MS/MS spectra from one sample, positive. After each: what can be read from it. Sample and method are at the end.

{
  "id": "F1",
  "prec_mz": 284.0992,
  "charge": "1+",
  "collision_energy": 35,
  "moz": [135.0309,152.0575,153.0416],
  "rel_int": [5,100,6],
  "annotation": ["C5H3N4O+","C5H6N5O+","C5H5N4O2+"]
}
C10H14N5O5+; most likely C10H13N5O5 as [M+H]+. No structure assigned. Class: Purine nucleosides. Confidence 1.00. tR 231 s.
Ranked candidates for C10H13N5O5 [M+H]+: Guanosine, Nc1nc2c(ncn2C2OC(CO)C(O)C2O)c(=O)[nH]1, p=43% | other, p=57%

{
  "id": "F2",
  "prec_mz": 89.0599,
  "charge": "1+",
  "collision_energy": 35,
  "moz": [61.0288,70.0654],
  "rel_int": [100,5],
  "annotation": ["C2H5O2+ loss of C2H4",""]
}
Ion formula C4H9O2+; adduct and structure open. Confidence 0.96. tR 208 s.

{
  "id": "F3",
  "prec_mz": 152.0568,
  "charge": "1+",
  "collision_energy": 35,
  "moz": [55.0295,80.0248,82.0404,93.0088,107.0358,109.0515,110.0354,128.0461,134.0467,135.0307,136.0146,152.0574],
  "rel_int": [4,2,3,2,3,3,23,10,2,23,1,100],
  "annotation": ["","","","","","C4H5N4+ loss of HNCO","C4H4N3O+ loss of CH2N2","","C5H4N5+ loss of H2O","C5H3N4O+ loss of NH3","","precursor"]
}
C5H5N5O, seen as [M+H]+. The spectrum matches guanine, Nc1nc2nc[nH]c2c(=O)[nH]1 (MSI level 2). Co-elutes with F1, which gives this ion as a fragment: possibly formed in the source. tR 232 s.

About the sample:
Sample origin: Vibrio cholerae
MS platform: Thermo Fusion Orbitrap
Strain: N16961 background
Material: bacterial cells
Method: rp pos
Study: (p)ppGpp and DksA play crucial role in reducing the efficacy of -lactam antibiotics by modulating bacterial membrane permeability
